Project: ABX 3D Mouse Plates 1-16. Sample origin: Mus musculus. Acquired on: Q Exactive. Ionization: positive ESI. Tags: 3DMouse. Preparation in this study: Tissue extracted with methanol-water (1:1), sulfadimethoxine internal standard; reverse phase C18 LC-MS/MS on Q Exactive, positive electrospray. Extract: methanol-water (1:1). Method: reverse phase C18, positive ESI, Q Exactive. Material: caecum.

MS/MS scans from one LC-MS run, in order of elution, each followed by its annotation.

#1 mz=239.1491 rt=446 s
57.0704 (107) = C4H9+ (loss of C6H14O6)
67.0547 (50) = C5H7+ (loss of C5H16O6)
69.0702 (37)
71.0857 (58) = C5H11+ (loss of C5H12O6)
81.0701 (53) = C6H9+ (loss of C4H14O6)
84.9601 (120)
89.0598 (999) = C4H9O2+ (loss of C6H14O4)
95.0855 (101) = C7H11+ (loss of C3H12O6)
133.0861 (307) = C6H13O3+ (loss of C4H10O3)
203.8811 (38)
210.9218 (35)
Ion formula C10H23O6+; adduct and structure open. Likely class: Organooxygen compounds.

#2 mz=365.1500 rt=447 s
67.0546 (789) = C5H7+
91.0543 (620) = C7H7+
95.0857 (729) = C7H11+
105.0703 (743) = C8H9+
107.0856 (535) = C8H11+
119.0857 (676) = C9H11+
121.1013 (733) = C9H13+
131.0858 (563) = C10H11+
133.1013 (944) = C10H13+
138.0553 (627) = C7H8NO2+
145.1013 (538) = C11H13+
186.0767 (999) = C8H12NO4+ (loss of C13H9N)
199.1479 (589)
256.0494 (688)
Formula only (level 4): C21H20N2O4, [M+H]+.

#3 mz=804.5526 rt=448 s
67.0547 (111) = C5H7+
81.0702 (117) = C6H9+
86.0966 (419) = C5H12N+
95.0857 (114) = C7H11+
146.9820 (999) = C2H5NaO4P+
621.4907 (141) = C41H65O4+ (loss of C3H15NNaO4P)
Ion C44H80NNaO8P+, likely [M+Na]+ of C44H80NO8P; structure open. Likely class: Glycerophospholipids.

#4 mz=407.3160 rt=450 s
57.0704 (44) = C4H9+
81.0703 (39)
83.0859 (36)
95.0856 (68) = C7H11+
109.1013 (33)
111.0446 (31)
113.0000 (132)
123.0442 (999) = C7H7O2+
149.0602 (53) = C9H9O2+
163.0761 (34)
169.0262 (187)
361.3126 (44)
389.3059 (428) = C25H41O3+ (loss of H2O)
390.3105 (42)
Ion C25H43O4+, likely [M+H]+ of C25H42O4; structure open.
Chance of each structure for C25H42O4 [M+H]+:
O=C(O)CCCCCCCCCCCCCCCCCCc1cc(O)cc(O)c1 (in silico): 0.11
none of these: 0.89

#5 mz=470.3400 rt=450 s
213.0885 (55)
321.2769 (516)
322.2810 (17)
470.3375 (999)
No annotation.

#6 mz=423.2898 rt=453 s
81.0701 (143) = C6H9+
95.0857 (257) = C7H11+
107.0855 (138) = C8H11+
109.1014 (145) = C8H13+
119.0856 (101) = C9H11+
121.1014 (137) = C9H13+
133.1016 (96) = C10H13+
151.0756 (999) = C9H11O2+
155.0105 (122)
161.1326 (128) = C12H17+
175.1485 (101) = C13H19+
183.0424 (109)
191.1068 (353) = C12H15O2+
423.2879 (235) = precursor
Ion formula C28H39O3+; adduct and structure open.

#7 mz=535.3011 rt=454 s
57.0339 (53) = C3H5O+
57.0704 (77) = C4H9+
71.0858 (120) = C5H11+
85.1012 (50) = C6H13+
95.0860 (106) = C7H11+
176.9926 (507) = C3H7NaO5P+
193.9013 (59)
195.0034 (999) = C3H9NaO6P+
198.8001 (48)
269.0392 (83)
341.3059 (345) = C21H41O3+ (loss of C3H8NaO6P)
535.2994 (633) = precursor
Lipid LPG 18:0 (C24H49O9P, [M+Na]+); chains and positions are not fixed.

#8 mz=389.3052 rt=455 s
55.0549 (75) = C4H7+
69.0705 (110) = C5H9+
69.0870 (46)
70.0656 (90)
83.0856 (50) = C6H11+
95.0858 (118) = C7H11+
109.1010 (64) = C8H13+
123.0442 (999) = C7H7O2+
131.0445 (54)
149.0608 (55) = C9H9O2+
192.1691 (56)
225.0192 (53)
362.1505 (56)
389.3062 (67) = precursor
Ion formula C25H41O3+; adduct and structure open.

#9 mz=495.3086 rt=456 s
57.0705 (244) = C4H9+
67.0547 (93) = C5H7+
71.0860 (214) = C5H11+
81.0702 (77) = C6H9+
83.0858 (81) = C6H11+
85.1014 (97) = C6H13+
95.0857 (182) = C7H11+
97.1015 (83) = C7H13+
98.9846 (331) = H4O4P+
104.1073 (213)
155.0107 (969) = C3H8O5P+
184.0733 (223) = C9H12O4+•
341.3062 (999) = C21H41O3+ (loss of C3H7O5P)
495.3065 (74) = precursor
Ion formula C24H48O8P+; adduct and structure open. Likely class: Glycerophospholipids.

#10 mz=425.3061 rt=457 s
69.0702 (40)
81.0702 (107) = C6H9+
95.0857 (123) = C7H11+
107.0858 (48) = C8H11+
109.1013 (56) = C8H13+
121.1012 (64) = C9H13+
135.1172 (35)
149.1329 (50) = C11H17+
151.0757 (999) = C9H11O2+
165.0916 (60) = C10H13O2+
177.0917 (62) = C11H13O2+
191.1071 (267) = C12H15O2+
217.1246 (35)
425.3030 (184) = precursor
Ion formula C28H41O3+; adduct and structure open.

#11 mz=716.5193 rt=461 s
55.0548 (160) = C4H7+
57.0704 (267) = C4H9+
67.0546 (389) = C5H7+
69.0702 (178) = C5H9+
71.0860 (378) = C5H11+
81.0701 (558) = C6H9+
83.0859 (94) = C6H11+
85.1013 (96) = C6H13+
89.0600 (302)
95.0857 (536) = C7H11+
109.1012 (297) = C8H13+
133.0862 (156)
575.5038 (999) = C37H67O4+ (loss of C2H8NO4P)
576.5019 (160)
Ion formula C39H75NO8P+; adduct and structure open. Likely class: Glycerophospholipids.

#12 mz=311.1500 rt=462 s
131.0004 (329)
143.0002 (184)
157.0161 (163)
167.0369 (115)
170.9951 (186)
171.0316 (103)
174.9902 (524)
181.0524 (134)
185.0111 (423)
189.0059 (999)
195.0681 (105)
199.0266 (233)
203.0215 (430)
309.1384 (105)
No annotation.

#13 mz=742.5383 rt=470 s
59.0497 (365) = C3H7O+
67.0546 (532) = C5H7+
69.0703 (448) = C5H9+
81.0700 (714) = C6H9+
83.0860 (327) = C6H11+
93.0701 (364) = C7H9+
95.0857 (999) = C7H11+
97.1017 (156) = C7H13+
107.0856 (258) = C8H11+
109.1016 (496) = C8H13+
121.1014 (156) = C9H13+
135.1167 (137) = C10H15+
184.0737 (354) = C5H15NO4P+
601.5205 (937) = C39H69O4+ (loss of C2H8NO4P)
Ion formula C41H77NO8P+; adduct and structure open. Likely class: Glycerophospholipids.

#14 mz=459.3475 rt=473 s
69.0703 (78) = C5H9+
81.0702 (99) = C6H9+
83.0859 (53) = C6H11+
95.0858 (66) = C7H11+
97.1014 (55) = C7H13+
109.1013 (68) = C8H13+
149.0964 (110) = C10H13O+
163.1125 (66) = C11H15O+
165.0914 (999) = C10H13O2+
177.0913 (80) = C11H13O2+
191.1068 (104) = C12H15O2+
203.1074 (82) = C13H15O2+
205.1230 (153) = C13H17O2+
441.3367 (67) = C29H45O3+ (loss of H2O)
Ion formula C29H47O4+; adduct and structure open. Likely class: Prenol lipids.

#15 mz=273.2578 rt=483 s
81.0701 (351) = C6H9+ (loss of C14H24)
95.0858 (385) = C7H11+ (loss of C13H22)
107.0859 (261) = C8H11+ (loss of C12H22)
109.1016 (371) = C8H13+ (loss of C12H20)
121.1014 (304) = C9H13+ (loss of C11H20)
123.1171 (285) = C9H15+ (loss of C11H18)
135.1173 (244) = C10H15+ (loss of C10H18)
149.1329 (349) = C11H17+ (loss of C9H16)
161.1327 (161) = C12H17+ (loss of C8H16)
163.1489 (254) = C12H19+ (loss of C8H14)
189.1642 (205) = C14H21+ (loss of C6H12)
203.1804 (216) = C15H23+ (loss of C5H10)
217.1959 (224) = C16H25+ (loss of C4H8)
273.2580 (999) = precursor
Ion formula C20H33+; adduct and structure open.

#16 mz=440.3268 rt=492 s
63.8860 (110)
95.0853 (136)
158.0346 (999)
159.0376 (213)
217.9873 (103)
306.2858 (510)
Unknown.

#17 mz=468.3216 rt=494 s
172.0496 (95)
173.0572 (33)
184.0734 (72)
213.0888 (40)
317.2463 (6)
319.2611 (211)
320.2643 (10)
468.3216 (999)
Unassigned.

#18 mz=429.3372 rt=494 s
69.0701 (71) = C5H9+
81.0702 (66) = C6H9+
95.0855 (71) = C7H11+
109.1014 (60) = C8H13+
151.0755 (473) = C9H11O2+
161.0965 (133) = C11H13O+
165.0913 (148) = C10H13O2+
175.1122 (330) = C12H15O+
177.0912 (416) = C11H13O2+
189.1278 (249) = C13H17O+
191.1068 (999) = C12H15O2+
192.1103 (67)
205.1227 (429) = C13H17O2+
429.3338 (163) = precursor
Ion formula C28H45O3+; adduct and structure open. Likely class: Prenol lipids.
Chance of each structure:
13'-Carboxy-gamma-tocopherol, Cc1c(O)cc2c(c1C)OC(C)(CCCC(C)CCCC(C)CCCC(C)C(=O)O)CC2 as [M+H-H2O]+: 0.28
CC(C)=CCCC(C)=CCCC(C)=CCCC(C)(O)CCc1cc(O)c(C)c(C)c1O as [M+H]+: 0.03
none of these: 0.69

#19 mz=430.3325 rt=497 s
69.0704 (32)
120.0809 (999) = C8H10N+
151.0757 (52) = C9H11O2+
166.0865 (628) = C9H12NO2+
184.0735 (30)
191.1068 (122) = C12H15O2+
Ion C27H44NO3+, likely [M+H]+ of C27H43NO3; structure open. Likely class: Carboxylic acids and derivatives.

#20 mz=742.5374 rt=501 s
67.0546 (685) = C5H7+
69.0703 (396) = C5H9+
79.0545 (273) = C6H7+
81.0701 (796) = C6H9+
83.0858 (350) = C6H11+
93.0700 (351) = C7H9+
95.0856 (887) = C7H11+
97.1012 (276) = C7H13+
109.1014 (460) = C8H13+
121.1015 (254) = C9H13+
135.1171 (218) = C10H15+
146.9822 (272)
184.0735 (405) = C5H15NO4P+
601.5201 (999) = C39H69O4+ (loss of C2H8NO4P)
Ion formula C41H77NO8P+; adduct and structure open. Likely class: Glycerophospholipids.

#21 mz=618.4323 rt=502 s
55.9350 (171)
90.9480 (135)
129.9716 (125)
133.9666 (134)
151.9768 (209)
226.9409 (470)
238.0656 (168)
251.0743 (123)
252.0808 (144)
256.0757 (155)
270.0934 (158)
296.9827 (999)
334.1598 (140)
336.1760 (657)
No confident match or formula.

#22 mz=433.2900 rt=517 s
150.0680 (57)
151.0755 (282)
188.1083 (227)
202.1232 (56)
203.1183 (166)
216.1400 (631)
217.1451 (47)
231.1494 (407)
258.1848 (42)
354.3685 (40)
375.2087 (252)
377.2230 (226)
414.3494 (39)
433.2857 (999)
Not annotated.

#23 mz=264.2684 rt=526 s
57.0704 (92) = C4H9+
67.0548 (85) = C5H7+ (loss of C13H27N)
69.0704 (254) = C5H9+ (loss of C13H25N)
81.0702 (367) = C6H9+ (loss of C12H25N)
83.0859 (256) = C6H11+ (loss of C12H23N)
93.0702 (151) = C7H9+ (loss of C11H25N)
95.0858 (418) = C7H11+ (loss of C11H23N)
109.1014 (88) = C8H13+ (loss of C10H21N)
121.1013 (123) = C9H13+ (loss of C9H21N)
123.1171 (94) = C9H15+ (loss of C9H19N)
135.1171 (93) = C10H15+ (loss of C8H19N)
149.1324 (86) = C11H17+ (loss of C7H17N)
247.2430 (84) = C18H31+ (loss of NH3)
264.2689 (999) = precursor
Ion formula C18H34N+; adduct and structure open.

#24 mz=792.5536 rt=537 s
57.0704 (568) = C4H9+
67.0547 (652) = C5H7+
71.0859 (429) = C5H11+
79.0545 (549) = C6H7+
81.0701 (672) = C6H9+
85.1016 (372) = C6H13+
91.0543 (707) = C7H7+
93.0701 (420) = C7H9+
95.0856 (731) = C7H11+
105.0700 (373) = C8H9+
119.0857 (294) = C9H11+
131.0856 (402) = C10H11+
184.0734 (580) = C5H15NO4P+
651.5355 (999) = C43H71O4+ (loss of C2H8NO4P)
Ion formula C45H79NO8P+; adduct and structure open. Likely class: Glycerophospholipids.

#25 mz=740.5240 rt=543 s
57.0705 (443) = C4H9+
67.0548 (344) = C5H7+
71.0860 (289) = C5H11+
79.0548 (241) = C6H7+
81.0702 (468) = C6H9+
83.0859 (232) = C6H11+
85.1015 (312) = C6H13+
91.0544 (330) = C7H7+
95.0858 (560) = C7H11+
105.0702 (273) = C8H9+
109.1011 (252) = C8H13+
119.0861 (325) = C9H11+
313.2734 (999) = C19H37O3+
599.5043 (558) = C39H67O4+ (loss of C2H8NO4P)
Fragments are those of a phosphatidylethanolamine. Mass fits PE 36:4, C41H74NO8P, as [M+H]+.

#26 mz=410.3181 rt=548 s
81.0702 (377) = C6H9+
95.0856 (236) = C7H11+
107.0855 (141) = C8H11+
109.1015 (228) = C8H13+
121.1017 (170) = C9H13+
135.1171 (138) = C10H15+
150.0681 (197)
151.0759 (999) = C9H11O2+
165.0912 (119)
189.0909 (322) = C12H13O2+
191.1073 (432) = C12H15O2+
203.1069 (173) = C13H15O2+
206.1308 (123) = C13H18O2+•
410.3184 (167) = precursor
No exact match. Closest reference: delta-Tocotrienol, CC(C)=CCCC(C)=CCCC(C)=CCCC1(C)CCc2cc(O)cc(C)c2O1 ([M]+ 396.3023), shifted by +14.0157 (+CH2). 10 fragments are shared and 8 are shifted. That gives C28H42O2+. Likely change: one more CH2 (methylated form or homolog). Treat the relationship as a lead only.

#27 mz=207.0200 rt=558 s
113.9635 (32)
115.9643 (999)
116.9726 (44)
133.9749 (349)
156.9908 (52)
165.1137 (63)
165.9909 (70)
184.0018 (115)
Unknown.

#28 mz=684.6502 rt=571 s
57.0339 (72) = C3H5O+
57.0706 (55) = C4H9+
59.0497 (403) = C3H7O+
60.0449 (700) = C2H6NO+
69.0703 (73) = C5H9+
87.0448 (53) = C4H7O2+
89.0601 (78)
117.0910 (87) = C6H13O2+
264.2688 (451) = C18H34N+
264.2932 (55)
265.2519 (92)
282.2794 (999) = C18H36NO+
300.2902 (252) = C18H38NO2+
666.6442 (274)
Ion formula C42H86NO5+; adduct and structure open. Likely class: Sphingolipids.

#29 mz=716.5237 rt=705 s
57.0704 (223) = C4H9+
67.0548 (313) = C5H7+
69.0703 (84) = C5H9+
71.0860 (173) = C5H11+
79.0545 (73) = C6H7+
81.0701 (389) = C6H9+
83.0859 (83) = C6H11+
85.1015 (138) = C6H13+
95.0858 (514) = C7H11+
107.0856 (62) = C8H11+
109.1016 (297) = C8H13+
121.1013 (63) = C9H13+
123.1170 (166) = C9H15+
575.5039 (999) = C37H67O4+ (loss of C2H8NO4P)
phosphatidylethanolamine; PE 34:2; C39H74NO8P; [M+H]+. Only the total of carbons and double bonds is known.

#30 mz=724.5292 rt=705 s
67.0546 (420) = C5H7+
79.0546 (410) = C6H7+
81.0701 (410) = C6H9+
86.0967 (316) = C5H12N+
91.0544 (385) = C7H7+
93.0703 (394) = C7H9+
95.0857 (399) = C7H11+
97.0651 (172) = C6H9O+
105.0701 (359) = C8H9+
133.1012 (357) = C10H13+
203.1809 (245)
266.2847 (396) = C18H36N+
361.2758 (999)
364.2616 (608) = C18H39NO4P+
Ion formula C41H75NO7P+; adduct and structure open. Likely class: Glycerophospholipids.
